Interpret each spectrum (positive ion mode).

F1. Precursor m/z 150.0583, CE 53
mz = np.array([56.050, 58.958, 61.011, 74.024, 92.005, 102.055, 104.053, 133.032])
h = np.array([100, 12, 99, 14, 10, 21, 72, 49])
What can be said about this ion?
Level 2: Methionine | C5H11NO2S | [M+H]+ | CSCCC(N)C(=O)O. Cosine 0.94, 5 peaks. RT 1242 s.
Assigned peaks: 56.050 = C3H6N+ loss of C2H6O2S; 61.011 = C2H5S+ loss of C3H7NO2; 102.055 = C4H8NO2+ loss of CH4S; 104.053 = C4H10NS+ loss of CH2O2; 133.032 = C5H9O2S+ loss of NH3

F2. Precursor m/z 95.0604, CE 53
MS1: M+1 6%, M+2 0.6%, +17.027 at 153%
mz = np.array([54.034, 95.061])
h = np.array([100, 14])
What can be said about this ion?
Ion formula C5H7N2+; adduct and structure open. (p = 1.00). RT 1207 s.
Assigned peaks: 54.034 = C3H4N+ loss of C2H3N; 95.061 = C5H7N2+ precursor

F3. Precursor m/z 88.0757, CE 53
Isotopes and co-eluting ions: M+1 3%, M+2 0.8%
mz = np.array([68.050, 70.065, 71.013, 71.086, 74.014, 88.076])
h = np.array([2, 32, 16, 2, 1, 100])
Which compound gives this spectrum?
C4H10NO+; most likely C4H9NO as [M+H]+. No structure assigned. (p = 0.92). RT 1246 s.
Structure candidates for C4H9NO [M+H]+, most likely first: 2-(1-Aziridinyl)ethanol, OCCN1CC1, p=0.15; pyrrolidin-3-ol, OC1CCNC1, p=0.06; Morpholine, C1COCCN1, p=0.06; 3-aminobutan-2-one, CC(=O)C(C)N, p=0.04; other, p=0.69
Assigned peaks: 70.065 = C4H8N+ loss of H2O; 88.076 = C4H10NO+ precursor

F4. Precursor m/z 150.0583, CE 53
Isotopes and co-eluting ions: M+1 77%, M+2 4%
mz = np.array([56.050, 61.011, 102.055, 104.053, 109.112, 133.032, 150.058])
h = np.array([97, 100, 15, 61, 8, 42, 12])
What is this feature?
Neutral formula C5H11NO2S ([M+H]+); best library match Methionine, SMILES CSCCC(N)C(=O)O. A positional isomer or stereoisomer could give the same spectrum. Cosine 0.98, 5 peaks. RT 1175 s.
Assigned peaks: 56.050 = C3H6N+ loss of C2H6O2S; 61.011 = C2H5S+ loss of C3H7NO2; 102.055 = C4H8NO2+ loss of CH4S; 104.053 = C4H10NS+ loss of CH2O2; 133.032 = C5H9O2S+ loss of NH3; 150.058 = C5H12NO2S+ precursor

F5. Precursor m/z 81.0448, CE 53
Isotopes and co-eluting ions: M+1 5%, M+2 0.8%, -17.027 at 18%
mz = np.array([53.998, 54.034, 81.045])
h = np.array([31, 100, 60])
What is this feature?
Ion formula C4H5N2+; adduct and structure open. (p = 0.99). RT 1203 s.
Structure candidates for C4H4N2 [M+H]+, most likely first: Pyrimidine, c1cncnc1, p=0.14; Pyrazine, c1cnccn1, p=0.08; other, p=0.78
Assigned peaks: 54.034 = C3H4N+ loss of HCN; 81.045 = C4H5N2+ precursor

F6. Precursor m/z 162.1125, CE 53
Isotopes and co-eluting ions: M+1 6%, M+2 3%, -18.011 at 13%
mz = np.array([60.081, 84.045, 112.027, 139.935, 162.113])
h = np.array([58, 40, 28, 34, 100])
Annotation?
Ion formula C7H16NO3+; adduct and structure open. (p = 1.00). RT 1198 s.
Assigned peaks: 60.081 = C3H10N+; 84.045 = C4H6NO+ loss of C3H10O2; 162.113 = C7H16NO3+ precursor

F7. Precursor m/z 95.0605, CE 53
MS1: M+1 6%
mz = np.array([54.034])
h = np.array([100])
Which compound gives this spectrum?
Ion formula C5H7N2+; adduct and structure open. (p = 1.00). RT 1184 s.
Assigned peaks: 54.034 = C3H4N+ loss of C2H3N

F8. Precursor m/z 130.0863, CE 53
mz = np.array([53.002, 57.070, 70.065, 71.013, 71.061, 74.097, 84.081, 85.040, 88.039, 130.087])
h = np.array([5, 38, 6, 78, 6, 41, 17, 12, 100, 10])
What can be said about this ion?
C6H12NO2+; most likely C6H11NO2 as [M+H]+. No structure assigned. (p = 0.94). RT 1239 s.
Structure candidates for C6H11NO2 [M+H]+, most likely first: CC(C)NC(=O)C=CO (in silico), p=0.09; 3-propoxyprop-2-enamide, CCCOC=CC(N)=O, p=0.03; 3-hydroxy-N-propylprop-2-enamide, CCCNC(=O)C=CO, p=0.03; other, p=0.85
Assigned peaks: 53.002 = C3HO+ loss of C3H11NO; 57.070 = C4H9+ loss of C2H3NO2; 70.065 = C4H8N+ loss of C2H4O2; 71.013 = C3H3O2+ loss of C3H9N; 74.097 = C4H12N+ loss of C2O2; 84.081 = C5H10N+ loss of CH2O2; 88.039 = C3H6NO2+ loss of C3H6; 130.087 = C6H12NO2+ precursor

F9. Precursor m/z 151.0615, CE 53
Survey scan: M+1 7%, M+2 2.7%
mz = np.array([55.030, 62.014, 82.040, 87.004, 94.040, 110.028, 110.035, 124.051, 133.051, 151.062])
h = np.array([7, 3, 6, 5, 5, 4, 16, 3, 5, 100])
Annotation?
Ion formula C6H7N4O+; adduct and structure open. (p = 1.00). RT 1194 s.
Assigned peaks: 55.030 = C2H3N2+ loss of C4H4N2O; 82.040 = C3H4N3+ loss of C3H3NO; 94.040 = C4H4N3+ loss of C2H3NO; 110.035 = C4H4N3O+ loss of C2H3N; 124.051 = C5H6N3O+ loss of HCN; 133.051 = C6H5N4+ loss of H2O; 151.062 = C6H7N4O+ precursor

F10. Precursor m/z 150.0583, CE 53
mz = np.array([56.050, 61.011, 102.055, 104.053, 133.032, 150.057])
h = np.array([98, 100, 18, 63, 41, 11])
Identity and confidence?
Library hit: Methionine; C5H11NO2S; [M+H]+; OC(=O)C(N)CCSC. A positional isomer or stereoisomer could give the same spectrum. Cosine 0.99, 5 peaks. RT 1220 s.
Assigned peaks: 56.050 = C3H6N+ loss of C2H6O2S; 61.011 = C2H5S+ loss of C3H7NO2; 102.055 = C4H8NO2+ loss of CH4S; 104.053 = C4H10NS+ loss of CH2O2; 133.032 = C5H9O2S+ loss of NH3; 150.057 = C5H12NO2S+ precursor

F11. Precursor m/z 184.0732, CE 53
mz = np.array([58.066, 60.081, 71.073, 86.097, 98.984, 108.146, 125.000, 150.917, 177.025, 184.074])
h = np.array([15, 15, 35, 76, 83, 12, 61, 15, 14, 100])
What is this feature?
Ion formula C5H15NO4P+; adduct and structure open. (p = 1.00). RT 1227 s.
Assigned peaks: 58.066 = C3H8N+; 60.081 = C3H10N+; 86.097 = C5H12N+ loss of H3PO4; 98.984 = H4O4P+ loss of C5H11N; 125.000 = C2H6O4P+ loss of C3H9N; 184.074 = C5H15NO4P+ precursor

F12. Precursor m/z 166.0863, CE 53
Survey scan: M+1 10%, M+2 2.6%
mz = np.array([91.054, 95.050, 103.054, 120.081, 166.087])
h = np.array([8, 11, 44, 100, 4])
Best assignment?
Neutral formula C9H11NO2 ([M+H]+); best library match Phenylalanine, SMILES NC(Cc1ccccc1)C(=O)O. RT 1187 s.
Assigned peaks: 91.054 = C7H7+ benzyl/tropylium; 95.050 = C6H7O+ loss of C3H5NO; 103.054 = C8H7+ loss of CH5NO2; 120.081 = C8H10N+ phenylalanine immonium; 166.087 = C9H12NO2+ precursor

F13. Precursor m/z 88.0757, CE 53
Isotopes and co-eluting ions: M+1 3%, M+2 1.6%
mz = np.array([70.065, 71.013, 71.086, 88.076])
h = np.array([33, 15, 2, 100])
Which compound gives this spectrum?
C4H10NO+; most likely C4H9NO as [M+H]+. No structure assigned. (p = 0.97). RT 1178 s.
Structure candidates for C4H9NO [M+H]+, most likely first: 2-(1-Aziridinyl)ethanol, OCCN1CC1, p=0.32; pyrrolidin-3-ol, OC1CCNC1, p=0.06; 3-aminobutan-2-one, CC(=O)C(C)N, p=0.05; other, p=0.57
Assigned peaks: 70.065 = C4H8N+ loss of H2O; 88.076 = C4H10NO+ precursor

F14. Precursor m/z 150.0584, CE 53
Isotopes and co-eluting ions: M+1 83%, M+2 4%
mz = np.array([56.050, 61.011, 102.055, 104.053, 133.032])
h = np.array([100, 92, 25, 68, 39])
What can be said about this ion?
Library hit: Methionine; C5H11NO2S; [M+H]+; CSCCC(N)C(=O)O. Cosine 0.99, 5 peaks. RT 1197 s.
Assigned peaks: 56.050 = C3H6N+ loss of C2H6O2S; 61.011 = C2H5S+ loss of C3H7NO2; 102.055 = C4H8NO2+ loss of CH4S; 104.053 = C4H10NS+ loss of CH2O2; 133.032 = C5H9O2S+ loss of NH3

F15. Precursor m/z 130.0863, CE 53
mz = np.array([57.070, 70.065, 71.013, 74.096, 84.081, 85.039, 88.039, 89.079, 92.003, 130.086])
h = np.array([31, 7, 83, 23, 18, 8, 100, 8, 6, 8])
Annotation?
C6H12NO2+; most likely C6H11NO2 as [M+H]+. No structure assigned. (p = 0.94). RT 1194 s.
Structure candidates for C6H11NO2 [M+H]+, most likely first: CC(C)NC(=O)C=CO (in silico), p=0.09; 3-propoxyprop-2-enamide, CCCOC=CC(N)=O, p=0.03; 3-hydroxy-N-propylprop-2-enamide, CCCNC(=O)C=CO, p=0.03; other, p=0.85
Assigned peaks: 57.070 = C4H9+ loss of C2H3NO2; 70.065 = C4H8N+ loss of C2H4O2; 71.013 = C3H3O2+ loss of C3H9N; 74.096 = C4H12N+ loss of C2O2; 84.081 = C5H10N+ loss of CH2O2; 88.039 = C3H6NO2+ loss of C3H6; 130.086 = C6H12NO2+ precursor

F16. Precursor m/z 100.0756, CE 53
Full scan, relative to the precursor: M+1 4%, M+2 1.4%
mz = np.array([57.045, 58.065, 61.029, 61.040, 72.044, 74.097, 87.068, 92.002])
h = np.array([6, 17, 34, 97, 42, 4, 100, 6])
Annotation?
Ion formula C5H10NO+; adduct and structure open. (p = 0.90). RT 1249 s.
Assigned peaks: 58.065 = C3H8N+ loss of C2H2O; 72.044 = C3H6NO+ loss of C2H4

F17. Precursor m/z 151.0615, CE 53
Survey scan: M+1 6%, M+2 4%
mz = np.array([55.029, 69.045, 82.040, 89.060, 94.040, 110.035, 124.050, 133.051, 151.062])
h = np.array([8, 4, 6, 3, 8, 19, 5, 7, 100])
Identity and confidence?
Ion formula C6H7N4O+; adduct and structure open. Class: Imidazopyrimidines. (p = 1.00). RT 1171 s.
Assigned peaks: 55.029 = C2H3N2+ loss of C4H4N2O; 69.045 = C3H5N2+ loss of C3H2N2O; 82.040 = C3H4N3+ loss of C3H3NO; 94.040 = C4H4N3+ loss of C2H3NO; 110.035 = C4H4N3O+ loss of C2H3N; 124.050 = C5H6N3O+ loss of HCN; 133.051 = C6H5N4+ loss of H2O; 151.062 = C6H7N4O+ precursor

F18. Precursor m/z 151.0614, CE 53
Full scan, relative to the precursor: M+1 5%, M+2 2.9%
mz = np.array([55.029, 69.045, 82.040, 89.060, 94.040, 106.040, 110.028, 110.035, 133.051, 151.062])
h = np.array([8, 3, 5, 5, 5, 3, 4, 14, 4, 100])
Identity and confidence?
Ion formula C6H7N4O+; adduct and structure open. (p = 1.00). RT 1239 s.
Assigned peaks: 55.029 = C2H3N2+ loss of C4H4N2O; 69.045 = C3H5N2+ loss of C3H2N2O; 82.040 = C3H4N3+ loss of C3H3NO; 94.040 = C4H4N3+ loss of C2H3NO; 106.040 = C5H4N3+ loss of CH3NO; 110.035 = C4H4N3O+ loss of C2H3N; 133.051 = C6H5N4+ loss of H2O; 151.062 = C6H7N4O+ precursor

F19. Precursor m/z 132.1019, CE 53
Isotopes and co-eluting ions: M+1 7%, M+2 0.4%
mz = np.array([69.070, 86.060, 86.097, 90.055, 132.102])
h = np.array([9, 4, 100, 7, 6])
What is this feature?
Ion formula C6H14NO2+; adduct and structure open. (p = 1.00). RT 1213 s.
Assigned peaks: 69.070 = C5H9+ loss of CH5NO2; 86.060 = C4H8NO+ loss of C2H6O; 86.097 = C5H12N+ loss of CH2O2; 90.055 = C3H8NO2+ loss of C3H6; 132.102 = C6H14NO2+ precursor

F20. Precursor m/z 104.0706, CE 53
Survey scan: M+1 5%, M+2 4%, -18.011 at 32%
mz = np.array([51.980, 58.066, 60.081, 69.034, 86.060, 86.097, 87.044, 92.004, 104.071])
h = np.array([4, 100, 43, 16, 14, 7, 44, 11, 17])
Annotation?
C4H10NO2+; most likely C4H9NO2 as [M+H]+. No structure assigned. (p = 0.87). RT 1243 s.
Assigned peaks: 58.066 = C3H8N+ loss of CH2O2; 60.081 = C3H10N+ loss of CO2; 69.034 = C4H5O+ loss of H2O + NH3; 86.060 = C4H8NO+ loss of H2O; 87.044 = C4H7O2+ loss of NH3; 104.071 = C4H10NO2+ precursor

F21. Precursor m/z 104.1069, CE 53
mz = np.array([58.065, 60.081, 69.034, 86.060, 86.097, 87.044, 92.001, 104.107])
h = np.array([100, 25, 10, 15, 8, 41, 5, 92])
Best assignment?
[M]+ of C5H14NO: Choline, C[N+](C)(C)CCO. (p = 0.95). RT 1230 s.
Structure candidates for C5H14NO [M]+, most likely first: Choline, C[N+](C)(C)CCO, p=0.95; other, p=0.05
Assigned peaks: 58.065 = C3H8N+ dimethyliminium; 60.081 = C3H10N+ protonated trimethylamine; 86.097 = C5H12N+ loss of H2O; 104.107 = C5H14NO+ precursor

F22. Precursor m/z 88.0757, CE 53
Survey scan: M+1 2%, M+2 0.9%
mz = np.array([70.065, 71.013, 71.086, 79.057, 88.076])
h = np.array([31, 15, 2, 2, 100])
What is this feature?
C4H10NO+; most likely C4H9NO as [M+H]+. No structure assigned. (p = 0.97). RT 1200 s.
Structure candidates for C4H9NO [M+H]+, most likely first: 2-(1-Aziridinyl)ethanol, OCCN1CC1, p=0.32; pyrrolidin-3-ol, OC1CCNC1, p=0.06; 3-aminobutan-2-one, CC(=O)C(C)N, p=0.05; other, p=0.57
Assigned peaks: 70.065 = C4H8N+ loss of H2O; 88.076 = C4H10NO+ precursor

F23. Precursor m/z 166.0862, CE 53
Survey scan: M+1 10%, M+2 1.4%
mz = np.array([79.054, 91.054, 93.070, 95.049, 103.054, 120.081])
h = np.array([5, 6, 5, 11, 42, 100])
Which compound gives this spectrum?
Level 2: Phenylalanine | C9H11NO2 | [M+H]+ | NC(Cc1ccccc1)C(=O)O. RT 1232 s.
Assigned peaks: 79.054 = C6H7+ (*c1ccccc1); 91.054 = C7H7+ benzyl/tropylium; 93.070 = C7H9+ (*Cc1ccccc1); 95.049 = C6H7O+ loss of C3H5NO; 103.054 = C8H7+ loss of CH5NO2; 120.081 = C8H10N+ phenylalanine immonium

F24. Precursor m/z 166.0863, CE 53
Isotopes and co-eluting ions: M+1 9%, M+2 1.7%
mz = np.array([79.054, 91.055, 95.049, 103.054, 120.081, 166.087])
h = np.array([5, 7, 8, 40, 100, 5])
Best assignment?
[M+H]+ of Phenylalanine (C9H11NO2); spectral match. c1ccccc1CC(N)C(=O)O. RT 1165 s.
Assigned peaks: 79.054 = C6H7+ (*c1ccccc1); 91.055 = C7H7+ benzyl/tropylium; 95.049 = C6H7O+ loss of C3H5NO; 103.054 = C8H7+ loss of CH5NO2; 120.081 = C8H10N+ phenylalanine immonium; 166.087 = C9H12NO2+ precursor

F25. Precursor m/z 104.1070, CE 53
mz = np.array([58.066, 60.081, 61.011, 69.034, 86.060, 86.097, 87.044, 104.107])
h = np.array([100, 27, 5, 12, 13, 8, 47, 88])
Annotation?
[M]+ of C5H14NO: Choline, C[N+](C)(C)CCO. (p = 0.95). RT 1207 s.
Structure candidates for C5H14NO [M]+, most likely first: Choline, C[N+](C)(C)CCO, p=0.95; other, p=0.05
Assigned peaks: 58.066 = C3H8N+ dimethyliminium; 60.081 = C3H10N+ protonated trimethylamine; 86.097 = C5H12N+ loss of H2O; 104.107 = C5H14NO+ precursor

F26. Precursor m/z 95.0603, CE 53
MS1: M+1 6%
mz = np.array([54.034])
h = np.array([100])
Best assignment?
Ion formula C5H7N2+; adduct and structure open. (p = 1.00). RT 1252 s.
Assigned peaks: 54.034 = C3H4N+ loss of C2H3N

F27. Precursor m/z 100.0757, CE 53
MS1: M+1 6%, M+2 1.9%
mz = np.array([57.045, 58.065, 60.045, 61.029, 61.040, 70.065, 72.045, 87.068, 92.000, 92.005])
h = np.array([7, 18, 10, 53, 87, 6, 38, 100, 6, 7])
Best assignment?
Ion formula C5H10NO+; adduct and structure open. (p = 0.90). RT 1226 s.
Assigned peaks: 58.065 = C3H8N+ loss of C2H2O; 60.045 = C2H6NO+ loss of C3H4; 70.065 = C4H8N+ loss of CH2O; 72.045 = C3H6NO+ loss of C2H4

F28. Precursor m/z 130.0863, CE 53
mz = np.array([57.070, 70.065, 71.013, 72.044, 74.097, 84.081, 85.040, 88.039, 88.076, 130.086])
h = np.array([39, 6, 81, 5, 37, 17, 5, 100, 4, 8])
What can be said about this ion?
C6H12NO2+; most likely C6H11NO2 as [M+H]+. No structure assigned. (p = 0.94). RT 1216 s.
Structure candidates for C6H11NO2 [M+H]+, most likely first: CC(C)NC(=O)C=CO (in silico), p=0.09; 3-propoxyprop-2-enamide, CCCOC=CC(N)=O, p=0.03; 3-hydroxy-N-propylprop-2-enamide, CCCNC(=O)C=CO, p=0.03; other, p=0.85
Assigned peaks: 57.070 = C4H9+ loss of C2H3NO2; 70.065 = C4H8N+ loss of C2H4O2; 71.013 = C3H3O2+ loss of C3H9N; 72.044 = C3H6NO+ loss of C3H6O; 74.097 = C4H12N+ loss of C2O2; 84.081 = C5H10N+ loss of CH2O2; 88.039 = C3H6NO2+ loss of C3H6; 88.076 = C4H10NO+ loss of C2H2O; 130.086 = C6H12NO2+ precursor

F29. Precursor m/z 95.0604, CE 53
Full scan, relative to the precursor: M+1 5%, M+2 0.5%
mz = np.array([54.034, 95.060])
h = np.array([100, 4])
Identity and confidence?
Ion formula C5H7N2+; adduct and structure open. (p = 1.00). RT 1229 s.
Assigned peaks: 54.034 = C3H4N+ loss of C2H3N; 95.060 = C5H7N2+ precursor

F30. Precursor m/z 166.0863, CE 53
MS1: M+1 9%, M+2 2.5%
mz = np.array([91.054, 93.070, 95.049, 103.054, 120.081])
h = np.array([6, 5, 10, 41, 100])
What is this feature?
[M+H]+, C9H11NO2, NC(Cc1ccccc1)C(=O)O, Phenylalanine [level 2]. RT 1210 s.
Assigned peaks: 91.054 = C7H7+ benzyl/tropylium; 93.070 = C7H9+ (*Cc1ccccc1); 95.049 = C6H7O+ loss of C3H5NO; 103.054 = C8H7+ loss of CH5NO2; 120.081 = C8H10N+ phenylalanine immonium

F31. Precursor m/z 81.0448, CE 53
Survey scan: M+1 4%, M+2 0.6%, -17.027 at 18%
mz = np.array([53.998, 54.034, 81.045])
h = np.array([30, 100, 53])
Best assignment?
C4H5N2+; most likely C4H4N2 as [M+H]+. No structure assigned. (p = 0.90). RT 1181 s.
Structure candidates for C4H4N2 [M+H]+, most likely first: Pyrimidine, c1cncnc1, p=0.30; Pyrazine, c1cnccn1, p=0.17; Succinonitrile, N#CCCC#N, p=0.09; Pyridazine, c1ccnnc1, p=0.08; cyclobut-3-ene-1,2-diimine, N=c1ccc1=N, p=0.06; other, p=0.30
Assigned peaks: 54.034 = C3H4N+ loss of HCN; 81.045 = C4H5N2+ precursor

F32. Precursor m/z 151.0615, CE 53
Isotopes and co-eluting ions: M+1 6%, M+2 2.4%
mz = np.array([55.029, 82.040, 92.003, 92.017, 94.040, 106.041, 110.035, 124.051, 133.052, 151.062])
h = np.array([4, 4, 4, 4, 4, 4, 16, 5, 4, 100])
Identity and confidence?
Ion formula C6H7N4O+; adduct and structure open. (p = 1.00). RT 1216 s.
Assigned peaks: 55.029 = C2H3N2+ loss of C4H4N2O; 82.040 = C3H4N3+ loss of C3H3NO; 94.040 = C4H4N3+ loss of C2H3NO; 106.041 = C5H4N3+ loss of CH3NO; 110.035 = C4H4N3O+ loss of C2H3N; 124.051 = C5H6N3O+ loss of HCN; 133.052 = C6H5N4+ loss of H2O; 151.062 = C6H7N4O+ precursor

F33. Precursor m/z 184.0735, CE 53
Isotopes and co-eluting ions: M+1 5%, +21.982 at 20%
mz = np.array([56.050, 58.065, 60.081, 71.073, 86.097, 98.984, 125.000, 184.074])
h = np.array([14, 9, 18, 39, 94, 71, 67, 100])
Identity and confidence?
Ion formula C5H15NO4P+; adduct and structure open. (p = 1.00). RT 1182 s.
Assigned peaks: 56.050 = C3H6N+; 58.065 = C3H8N+; 60.081 = C3H10N+; 86.097 = C5H12N+ loss of H3PO4; 98.984 = H4O4P+ loss of C5H11N; 125.000 = C2H6O4P+ loss of C3H9N; 184.074 = C5H15NO4P+ precursor

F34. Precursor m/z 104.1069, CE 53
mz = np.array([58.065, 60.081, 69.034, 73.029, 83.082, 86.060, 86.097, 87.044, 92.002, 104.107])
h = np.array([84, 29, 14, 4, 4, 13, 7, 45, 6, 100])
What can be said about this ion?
[M]+ of C5H14NO: Choline, C[N+](C)(C)CCO. Class: Organonitrogen compounds. (p = 0.94). RT 1252 s.
Structure candidates for C5H14NO [M]+, most likely first: Choline, C[N+](C)(C)CCO, p=0.94; other, p=0.06
Assigned peaks: 58.065 = C3H8N+ dimethyliminium; 60.081 = C3H10N+ protonated trimethylamine; 86.097 = C5H12N+ loss of H2O; 104.107 = C5H14NO+ precursor

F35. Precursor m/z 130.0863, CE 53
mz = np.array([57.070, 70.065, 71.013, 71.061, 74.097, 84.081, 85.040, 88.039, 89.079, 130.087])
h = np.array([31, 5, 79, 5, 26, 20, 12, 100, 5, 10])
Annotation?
C6H12NO2+; most likely C6H11NO2 as [M+H]+. No structure assigned. (p = 0.94). RT 1172 s.
Structure candidates for C6H11NO2 [M+H]+, most likely first: CC(C)NC(=O)C=CO (in silico), p=0.09; 3-propoxyprop-2-enamide, CCCOC=CC(N)=O, p=0.03; 3-hydroxy-N-propylprop-2-enamide, CCCNC(=O)C=CO, p=0.03; other, p=0.85
Assigned peaks: 57.070 = C4H9+ loss of C2H3NO2; 70.065 = C4H8N+ loss of C2H4O2; 71.013 = C3H3O2+ loss of C3H9N; 74.097 = C4H12N+ loss of C2O2; 84.081 = C5H10N+ loss of CH2O2; 88.039 = C3H6NO2+ loss of C3H6; 130.087 = C6H12NO2+ precursor

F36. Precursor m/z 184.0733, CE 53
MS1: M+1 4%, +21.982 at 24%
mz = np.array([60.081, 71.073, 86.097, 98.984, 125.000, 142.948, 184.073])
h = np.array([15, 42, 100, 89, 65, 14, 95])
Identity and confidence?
Ion formula C5H15NO4P+; adduct and structure open. (p = 1.00). RT 1204 s.
Assigned peaks: 60.081 = C3H10N+; 86.097 = C5H12N+ loss of H3PO4; 98.984 = H4O4P+ loss of C5H11N; 125.000 = C2H6O4P+ loss of C3H9N; 184.073 = C5H15NO4P+ precursor

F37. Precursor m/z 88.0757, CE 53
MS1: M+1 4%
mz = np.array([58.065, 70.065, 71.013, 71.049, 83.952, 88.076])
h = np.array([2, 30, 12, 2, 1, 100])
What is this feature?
C4H10NO+; most likely C4H9NO as [M+H]+. No structure assigned. (p = 0.92). RT 1223 s.
Structure candidates for C4H9NO [M+H]+, most likely first: 2-(1-Aziridinyl)ethanol, OCCN1CC1, p=0.15; pyrrolidin-3-ol, OC1CCNC1, p=0.06; Morpholine, C1COCCN1, p=0.06; 3-aminobutan-2-one, CC(=O)C(C)N, p=0.04; other, p=0.69
Assigned peaks: 58.065 = C3H8N+ loss of CH2O; 70.065 = C4H8N+ loss of H2O; 71.049 = C4H7O+ loss of NH3; 88.076 = C4H10NO+ precursor

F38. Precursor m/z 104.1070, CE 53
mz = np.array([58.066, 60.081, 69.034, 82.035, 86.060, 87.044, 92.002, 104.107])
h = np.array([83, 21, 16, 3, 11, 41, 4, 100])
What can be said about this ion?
[M]+ of C5H14NO: Choline, C[N+](C)(C)CCO. (p = 0.95). RT 1185 s.
Structure candidates for C5H14NO [M]+, most likely first: Choline, C[N+](C)(C)CCO, p=0.95; other, p=0.05
Assigned peaks: 58.066 = C3H8N+ dimethyliminium; 60.081 = C3H10N+ protonated trimethylamine; 104.107 = C5H14NO+ precursor

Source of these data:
Sample origin: Mus musculus
Mass spectrometer: Thermo Q Exactive Orbitrap
This injection: dose: 3 µg per mouse; treatment: intracerebroventricular leptin; material: duodenum intestinal content; time: 4 h after injection; sample source: Intestinal content; treatment group: Leptin
Data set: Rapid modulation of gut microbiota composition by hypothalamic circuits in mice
